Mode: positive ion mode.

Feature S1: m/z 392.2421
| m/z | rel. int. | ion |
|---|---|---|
| 298.185 | 49 |  |
| 297.184 | 336 | C20H25O2+ (C2H9NO3 lost) |
| 280.177 | 150 |  |
| 279.174 | 999 | C20H23O+ |
| 269.189 | 176 | C19H25O+ |
| 251.178 | 179 | C19H23+ |
| 239.143 | 96 |  |
| 237.127 | 61 |  |
| 209.132 | 86 |  |
| 195.117 | 95 |  |
What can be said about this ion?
Likely formula C22H30O5 ([M+NH4]+, ion C22H34NO5+). Likely class: Prenol lipids. (p = 0.96). RT = 2.6 min

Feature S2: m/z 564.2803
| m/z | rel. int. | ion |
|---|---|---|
| 371.173 | 63 |  |
| 353.176 | 67 |  |
| 312.170 | 143 | C20H24O3+• |
| 311.163 | 999 | C20H23O3+ |
| 293.153 | 458 |  |
| 291.128 | 62 |  |
| 283.169 | 132 |  |
| 265.159 | 170 |  |
| 247.159 | 76 |  |
| 195.121 | 71 | C8H19O5+ |
Annotation?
Likely formula C29H38O10 ([M+NH4]+, ion C29H42NO10+). (p = 0.93). RT = 2.7 min

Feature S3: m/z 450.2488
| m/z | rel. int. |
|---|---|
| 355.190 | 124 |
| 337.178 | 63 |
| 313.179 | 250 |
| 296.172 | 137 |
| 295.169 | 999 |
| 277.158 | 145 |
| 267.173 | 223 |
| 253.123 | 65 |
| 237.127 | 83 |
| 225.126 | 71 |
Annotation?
Unassigned. RT = 2.8 min

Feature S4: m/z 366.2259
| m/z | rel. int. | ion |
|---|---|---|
| 350.203 | 129 |  |
| 349.199 | 843 | C20H29O5+ (NH3 lost) |
| 332.192 | 134 |  |
| 331.189 | 999 | C20H27O4+ (H2O + NH3 lost) |
| 313.179 | 540 | C20H25O3+ (2 H2O + NH3 lost) |
| 304.197 | 108 |  |
| 303.194 | 822 | C19H27O3+ (CH5NO2 lost) |
| 295.168 | 185 | C20H23O2+ (H9NO3 lost) |
| 285.184 | 256 | C19H25O2+ (CH7NO3 lost) |
| 191.105 | 156 | C12H15O2+ |
Identity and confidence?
Ion formula C20H32NO5+; adduct and structure open. (p = 1.00). RT = 2.9 min

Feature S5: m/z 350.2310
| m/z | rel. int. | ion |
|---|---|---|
| 334.207 | 111 |  |
| 333.204 | 801 | C20H29O4+ (NH3 lost) |
| 332.194 | 88 |  |
| 331.193 | 58 |  |
| 316.197 | 153 |  |
| 315.194 | 999 | C20H27O3+ (H2O + NH3 lost) |
| 298.188 | 80 |  |
| 297.182 | 450 | C20H25O2+ (2 H2O + NH3 lost) |
| 287.200 | 95 |  |
| 123.117 | 49 | C9H15+ |
What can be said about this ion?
Likely formula C20H28O4 ([M+NH4]+, ion C20H32NO4+). (p = 0.97). RT = 2.9 min

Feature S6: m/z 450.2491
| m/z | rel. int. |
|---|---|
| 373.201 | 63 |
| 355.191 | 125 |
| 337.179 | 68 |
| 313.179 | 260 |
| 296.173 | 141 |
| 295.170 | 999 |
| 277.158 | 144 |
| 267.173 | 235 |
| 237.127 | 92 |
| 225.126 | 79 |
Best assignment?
No annotation. RT = 2.9 min

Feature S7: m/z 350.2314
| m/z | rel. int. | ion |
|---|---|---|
| 334.206 | 104 |  |
| 333.204 | 905 | C20H29O4+ (NH3 lost) |
| 332.190 | 70 |  |
| 316.196 | 165 |  |
| 315.192 | 999 | C20H27O3+ (H2O + NH3 lost) |
| 298.187 | 65 |  |
| 297.182 | 439 | C20H25O2+ (2 H2O + NH3 lost) |
| 287.199 | 76 | C19H27O2+ (CH5NO2 lost) |
| 123.115 | 43 |  |
Which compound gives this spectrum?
Likely formula C20H28O4 ([M+NH4]+, ion C20H32NO4+). (p = 0.98). RT = 3.0 min

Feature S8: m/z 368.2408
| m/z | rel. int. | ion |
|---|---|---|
| 351.213 | 273 | C20H31O5+ (NH3 lost) |
| 350.202 | 415 |  |
| 333.204 | 999 | C20H29O4+ (H2O + NH3 lost) |
| 332.195 | 272 | C20H28O4+• |
| 304.197 | 368 |  |
| 301.178 | 594 | C19H25O3+ (CH9NO2 lost) |
| 287.196 | 344 |  |
| 209.082 | 277 |  |
| 195.066 | 611 |  |
| 163.038 | 332 | C9H7O3+ |
What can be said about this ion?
Ion formula C20H34NO5+; adduct and structure open. (p = 0.94). RT = 3.0 min

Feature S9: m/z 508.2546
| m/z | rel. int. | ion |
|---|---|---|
| 473.341 | 83 |  |
| 431.205 | 101 | C24H31O7+ (C2H7NO2 lost) |
| 371.183 | 175 | C22H27O5+ |
| 353.171 | 97 |  |
| 312.166 | 189 |  |
| 311.163 | 999 | C20H23O3+ |
| 295.167 | 119 | C20H23O2+ |
| 293.151 | 369 |  |
| 283.167 | 99 | C19H23O2+ |
| 265.158 | 146 | C19H21O+ |
What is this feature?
Likely formula C26H34O9 ([M+NH4]+, ion C26H38NO9+). (p = 0.95). RT = 3.1 min

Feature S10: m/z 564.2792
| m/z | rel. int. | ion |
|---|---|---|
| 371.183 | 104 | C22H27O5+ |
| 353.172 | 60 | C22H25O4+ |
| 312.167 | 132 |  |
| 311.163 | 999 | C20H23O3+ |
| 293.153 | 383 | C20H21O2+ |
| 283.168 | 136 | C19H23O2+ |
| 275.141 | 94 | C20H19O+ |
| 265.157 | 188 | C19H21O+ |
| 247.146 | 70 | C19H19+ |
| 161.094 | 53 | C11H13O+ |
Best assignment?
Likely formula C29H38O10 ([M+NH4]+, ion C29H42NO10+). (p = 0.97). RT = 3.2 min

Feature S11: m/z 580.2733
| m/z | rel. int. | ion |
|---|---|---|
| 371.182 | 116 | C22H27O5+ |
| 353.173 | 85 | C22H25O4+ |
| 312.163 | 132 |  |
| 311.162 | 999 | C20H23O3+ |
| 293.150 | 490 | C20H21O2+ |
| 283.167 | 174 | C19H23O2+ |
| 275.140 | 91 | C20H19O+ |
| 265.156 | 205 | C19H21O+ |
| 247.147 | 94 | C19H19+ |
| 227.106 | 60 | C15H15O2+ |
Identity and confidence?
Likely formula C29H38O11 ([M+NH4]+, ion C29H42NO11+). (p = 0.97). RT = 3.2 min

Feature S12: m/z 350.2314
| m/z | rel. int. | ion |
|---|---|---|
| 334.209 | 164 |  |
| 333.205 | 999 | C20H29O4+ (NH3 lost) |
| 332.190 | 97 |  |
| 316.201 | 95 |  |
| 315.194 | 467 | C20H27O3+ (H2O + NH3 lost) |
| 297.184 | 574 | C20H25O2+ (2 H2O + NH3 lost) |
| 287.200 | 143 | C19H27O2+ (CH5NO2 lost) |
| 269.188 | 148 | C19H25O+ (CH7NO3 lost) |
| 151.111 | 113 | C10H15O+ |
| 147.080 | 145 | C10H11O+ |
Which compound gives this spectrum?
Likely formula C20H28O4 ([M+NH4]+, ion C20H32NO4+). (p = 0.96). RT = 3.3 min

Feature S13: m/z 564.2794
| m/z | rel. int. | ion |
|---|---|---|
| 371.183 | 107 | C22H27O5+ |
| 353.173 | 59 | C22H25O4+ |
| 312.165 | 122 |  |
| 311.164 | 999 | C20H23O3+ |
| 294.155 | 54 |  |
| 293.152 | 375 | C20H21O2+ |
| 283.168 | 124 | C19H23O2+ |
| 275.141 | 101 | C20H19O+ |
| 265.158 | 175 | C19H21O+ |
| 247.146 | 70 | C19H19+ |
Which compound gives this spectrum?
Likely formula C29H38O10 ([M+NH4]+, ion C29H42NO10+). Likely class: Prenol lipids. (p = 0.97). RT = 3.3 min

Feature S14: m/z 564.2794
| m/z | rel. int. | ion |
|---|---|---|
| 371.184 | 103 | C22H27O5+ |
| 353.173 | 59 | C22H25O4+ |
| 312.167 | 126 |  |
| 311.163 | 999 | C20H23O3+ |
| 293.153 | 394 | C20H21O2+ |
| 283.168 | 130 | C19H23O2+ |
| 275.143 | 101 |  |
| 265.158 | 179 | C19H21O+ |
| 247.147 | 73 | C19H19+ |
| 161.096 | 53 | C11H13O+ |
Best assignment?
Likely formula C29H38O10 ([M+NH4]+, ion C29H42NO10+). (p = 0.97). RT = 3.3 min

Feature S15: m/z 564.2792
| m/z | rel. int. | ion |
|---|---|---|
| 371.182 | 102 | C22H27O5+ |
| 353.171 | 65 |  |
| 312.166 | 131 |  |
| 311.163 | 999 | C20H23O3+ |
| 293.152 | 392 | C20H21O2+ |
| 283.167 | 117 | C19H23O2+ |
| 275.140 | 86 | C20H19O+ |
| 265.157 | 181 | C19H21O+ |
| 247.146 | 80 | C19H19+ |
| 237.161 | 47 |  |
Which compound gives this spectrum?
Likely formula C29H38O10 ([M+NH4]+, ion C29H42NO10+). (p = 0.97). RT = 3.4 min

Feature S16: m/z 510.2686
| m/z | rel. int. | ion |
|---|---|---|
| 434.224 | 110 |  |
| 433.220 | 999 | C24H33O7+ (C2H7NO2 lost) |
| 373.199 | 151 | C22H29O5+ |
| 331.189 | 98 | C20H27O4+ |
| 313.177 | 258 | C20H25O3+ |
| 295.166 | 144 |  |
| 285.183 | 148 | C19H25O2+ |
| 267.173 | 145 | C19H23O+ |
| 229.158 | 183 |  |
| 187.110 | 136 | C13H15O+ |
Best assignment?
Likely formula C26H36O9 ([M+NH4]+, ion C26H40NO9+). (p = 0.98). RT = 3.4 min

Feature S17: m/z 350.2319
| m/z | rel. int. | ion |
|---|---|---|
| 334.207 | 166 |  |
| 333.204 | 999 | C20H29O4+ (NH3 lost) |
| 316.197 | 89 |  |
| 315.193 | 563 | C20H27O3+ (H2O + NH3 lost) |
| 298.187 | 119 |  |
| 297.183 | 717 | C20H25O2+ (2 H2O + NH3 lost) |
| 287.199 | 167 | C19H27O2+ (CH5NO2 lost) |
| 269.187 | 208 | C19H25O+ (CH7NO3 lost) |
| 151.111 | 179 | C10H15O+ |
| 147.079 | 192 | C10H11O+ |
Annotation?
Likely formula C20H28O4 ([M+NH4]+, ion C20H32NO4+). (p = 0.95). RT = 3.5 min

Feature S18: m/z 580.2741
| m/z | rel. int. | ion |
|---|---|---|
| 371.187 | 129 |  |
| 353.175 | 87 |  |
| 312.168 | 145 |  |
| 311.164 | 999 | C23H21N+• |
| 293.152 | 563 | C20H21O2+ |
| 283.169 | 176 |  |
| 275.143 | 103 |  |
| 265.159 | 277 |  |
| 247.147 | 110 | C19H19+ |
| 161.097 | 65 |  |
What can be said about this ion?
Ion formula C29H42NO11+; adduct and structure open. (p = 0.98). RT = 3.5 min

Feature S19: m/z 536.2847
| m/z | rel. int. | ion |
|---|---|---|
| 501.313 | 165 |  |
| 483.308 | 110 |  |
| 371.182 | 296 | C22H27O5+ |
| 353.174 | 399 |  |
| 311.162 | 964 | C20H23O3+ |
| 293.152 | 999 | C20H21O2+ |
| 283.167 | 209 | C19H23O2+ |
| 275.143 | 116 |  |
| 265.157 | 398 | C19H21O+ |
| 247.146 | 132 | C19H19+ |
Annotation?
Likely formula C28H38O9 ([M+NH4]+, ion C28H42NO9+). (p = 0.91). RT = 3.5 min

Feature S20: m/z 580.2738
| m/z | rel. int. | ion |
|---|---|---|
| 371.182 | 127 | C22H27O5+ |
| 353.172 | 89 | C22H25O4+ |
| 312.165 | 132 |  |
| 311.163 | 999 | C20H23O3+ |
| 293.152 | 496 | C20H21O2+ |
| 283.168 | 184 | C19H23O2+ |
| 275.142 | 107 | C20H19O+ |
| 265.158 | 233 | C19H21O+ |
| 247.146 | 85 | C19H19+ |
| 195.116 | 62 | C15H15+ |
What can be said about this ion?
Likely formula C29H38O11 ([M+NH4]+, ion C29H42NO11+). (p = 0.97). RT = 3.7 min

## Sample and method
Sample origin: Euphorbia abdelkuri
Acquired on: maXis
Material: whole plant, pooled specimens
Setting: botanical garden greenhouse
Extract: ethyl acetate then acetonitrile
Method: LC-MS/MS reverse phase C18, ESI positive, qTOF maXis II
Title: Metabolomic profiles of 43 Euphorbia species
MassIVE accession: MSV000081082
